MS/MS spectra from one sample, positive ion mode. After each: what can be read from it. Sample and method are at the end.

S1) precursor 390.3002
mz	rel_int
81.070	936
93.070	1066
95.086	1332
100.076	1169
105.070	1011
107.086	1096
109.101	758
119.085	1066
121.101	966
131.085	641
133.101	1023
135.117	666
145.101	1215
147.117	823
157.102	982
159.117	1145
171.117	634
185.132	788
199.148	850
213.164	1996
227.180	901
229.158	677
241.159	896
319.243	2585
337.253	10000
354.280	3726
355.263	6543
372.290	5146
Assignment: Fragment formulas: 372.290 C24H38NO2+, 355.263 C24H35O2+, 337.253 C24H33O+. The ion is C24H40NO3+. Class: Steroids and steroid derivatives. Retention 221 s.

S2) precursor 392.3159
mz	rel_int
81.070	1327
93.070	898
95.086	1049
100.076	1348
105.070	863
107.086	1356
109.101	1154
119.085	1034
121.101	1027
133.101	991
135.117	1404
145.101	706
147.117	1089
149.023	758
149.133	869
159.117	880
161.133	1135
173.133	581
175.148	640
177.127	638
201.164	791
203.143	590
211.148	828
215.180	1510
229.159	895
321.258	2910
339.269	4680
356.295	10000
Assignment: Peaks explained: 356.295 C24H38NO+, 339.269 C24H35O+, 321.258 C24H33+. The ion is C24H42NO3+. Retention 220 s.

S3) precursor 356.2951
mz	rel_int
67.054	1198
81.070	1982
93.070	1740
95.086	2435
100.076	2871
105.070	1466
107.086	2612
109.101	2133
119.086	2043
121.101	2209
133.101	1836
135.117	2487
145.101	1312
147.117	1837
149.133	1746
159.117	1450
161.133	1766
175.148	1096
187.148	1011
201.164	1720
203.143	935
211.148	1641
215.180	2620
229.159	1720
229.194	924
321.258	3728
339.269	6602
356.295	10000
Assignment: Fragment formulas: 339.269 C24H35O+, 321.258 C24H33+, 215.180 C16H23+, 100.076 C5H10NO+. The ion is C24H38NO+. May be an in-source fragment of S2. Retention 221 s.

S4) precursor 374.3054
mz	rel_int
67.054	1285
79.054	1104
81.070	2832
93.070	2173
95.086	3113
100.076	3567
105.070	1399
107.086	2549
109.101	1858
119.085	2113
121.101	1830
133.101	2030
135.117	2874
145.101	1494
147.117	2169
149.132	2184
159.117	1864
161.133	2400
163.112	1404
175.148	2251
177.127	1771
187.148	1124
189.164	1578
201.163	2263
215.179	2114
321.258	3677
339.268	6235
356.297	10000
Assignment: Peaks explained: 356.297 C24H38NO+, 339.268 C24H35O+, 321.258 C24H33+. Level 3: related to the [M+H-H2O]+ ion of ChenoDeoxyCholic acid, CC(CCC(=O)O)C1CCC2C3C(O)CC4CC(O)CCC4(C)C3CCC12C, with +HN -O (-0.9840 Da). That gives C24H40NO2+. Probably O replaced by NH (such as acid to amide); the site is not known. The link is tentative. Retention 219 s.

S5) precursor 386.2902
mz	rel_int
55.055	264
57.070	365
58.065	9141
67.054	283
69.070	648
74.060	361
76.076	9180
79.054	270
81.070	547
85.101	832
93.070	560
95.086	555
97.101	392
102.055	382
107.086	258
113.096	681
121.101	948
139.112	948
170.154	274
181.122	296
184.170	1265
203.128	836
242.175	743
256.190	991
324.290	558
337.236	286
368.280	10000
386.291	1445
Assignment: Peaks explained: 368.280 C21H38NO4+, 256.190 C14H26NO3+, 184.170 C11H22NO+, 139.112 C9H15O+, 76.076 C3H10NO+, 58.065 C3H8N+. Likely formula C21H39NO5 ([M+H]+, ion C21H40NO5+). Retention 222 s.

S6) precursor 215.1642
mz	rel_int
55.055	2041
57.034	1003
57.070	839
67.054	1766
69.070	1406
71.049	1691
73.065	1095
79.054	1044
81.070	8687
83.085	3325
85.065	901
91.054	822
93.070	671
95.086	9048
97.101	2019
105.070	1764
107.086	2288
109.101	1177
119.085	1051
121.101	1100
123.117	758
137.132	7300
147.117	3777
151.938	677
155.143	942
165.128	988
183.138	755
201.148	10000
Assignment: Fragments: 201.148 C11H21O3+, 137.132 C10H17+, 95.086 C7H11+, 81.070 C6H9+. Likely formula C12H22O3 ([M+H]+, ion C12H23O3+). Retention 222 s.

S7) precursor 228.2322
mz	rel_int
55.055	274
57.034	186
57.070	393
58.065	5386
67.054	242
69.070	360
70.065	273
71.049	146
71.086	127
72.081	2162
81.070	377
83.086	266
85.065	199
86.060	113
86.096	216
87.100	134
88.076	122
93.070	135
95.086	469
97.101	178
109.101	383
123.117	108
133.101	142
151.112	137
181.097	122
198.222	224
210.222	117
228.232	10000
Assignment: Fragment formulas: 72.081 C4H10N+, 58.065 C3H8N+. The ion is C14H30NO+. Retention 216 s.

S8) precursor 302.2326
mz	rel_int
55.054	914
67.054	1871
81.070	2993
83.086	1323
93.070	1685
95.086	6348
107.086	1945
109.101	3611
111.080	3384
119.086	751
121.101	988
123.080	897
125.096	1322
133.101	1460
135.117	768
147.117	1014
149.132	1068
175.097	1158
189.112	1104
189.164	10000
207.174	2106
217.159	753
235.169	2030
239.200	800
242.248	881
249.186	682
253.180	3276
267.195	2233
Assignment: Peaks explained: 189.164 C14H21+, 109.101 C8H13+, 95.086 C7H11+. Likely formula C16H28O4 ([M+NH4]+, ion C16H32NO4+). Retention 218 s.

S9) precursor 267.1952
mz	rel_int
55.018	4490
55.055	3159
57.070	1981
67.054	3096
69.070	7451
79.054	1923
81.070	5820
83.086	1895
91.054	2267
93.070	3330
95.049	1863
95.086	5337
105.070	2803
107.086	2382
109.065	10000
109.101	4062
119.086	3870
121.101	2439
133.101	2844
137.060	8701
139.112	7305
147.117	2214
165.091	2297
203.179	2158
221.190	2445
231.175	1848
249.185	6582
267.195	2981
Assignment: Fragment formulas: 249.185 C16H25O2+, 139.112 C9H15O+, 137.060 C8H9O2+, 109.065 C7H9O+, 81.070 C6H9+, 69.070 C5H9+. The ion is C16H27O3+. Retention 227 s.

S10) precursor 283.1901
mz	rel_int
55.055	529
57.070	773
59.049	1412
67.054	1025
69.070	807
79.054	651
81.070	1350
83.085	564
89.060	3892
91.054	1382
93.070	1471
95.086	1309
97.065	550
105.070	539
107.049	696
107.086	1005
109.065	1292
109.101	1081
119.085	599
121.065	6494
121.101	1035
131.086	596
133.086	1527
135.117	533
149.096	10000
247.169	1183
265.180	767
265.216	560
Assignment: Main product ions: 149.096 C10H13O+, 121.065 C8H9O+, 93.070 C7H9+, 59.049 C3H7O+. Likely formula C16H26O4 ([M+H]+, ion C16H27O4+). Retention 219 s.

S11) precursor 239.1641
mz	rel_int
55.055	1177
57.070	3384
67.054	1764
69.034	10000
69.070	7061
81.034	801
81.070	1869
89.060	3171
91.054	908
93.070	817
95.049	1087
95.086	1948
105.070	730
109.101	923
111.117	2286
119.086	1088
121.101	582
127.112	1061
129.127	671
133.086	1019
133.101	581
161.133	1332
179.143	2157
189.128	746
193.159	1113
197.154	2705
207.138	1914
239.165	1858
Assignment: Assigned ions: 69.070 C5H9+, 69.034 C4H5O+, 57.070 C4H9+. The ion is C14H23O3+. Retention 221 s.

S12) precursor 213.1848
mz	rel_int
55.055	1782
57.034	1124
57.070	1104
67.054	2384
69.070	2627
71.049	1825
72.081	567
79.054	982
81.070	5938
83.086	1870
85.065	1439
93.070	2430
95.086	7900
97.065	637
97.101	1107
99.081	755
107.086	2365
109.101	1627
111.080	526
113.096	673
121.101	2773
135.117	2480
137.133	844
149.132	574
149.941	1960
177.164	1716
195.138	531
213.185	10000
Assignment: Main product ions: 135.117 C10H15+, 95.086 C7H11+, 93.070 C7H9+, 81.070 C6H9+, 69.070 C5H9+, 67.054 C5H7+. Likely formula C13H24O2 ([M+H]+, ion C13H25O2+). Retention 227 s.

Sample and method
Source given for the study: community of bacterial strains
Acquired on: Q Exactive Plus
Sample metadata: setting: sponge inner cup; medium: marine broth; method: Q Exactive Plus, C18, positive mode; extract: ethyl acetate; material: bacterial culture ethyl acetate extract
Title: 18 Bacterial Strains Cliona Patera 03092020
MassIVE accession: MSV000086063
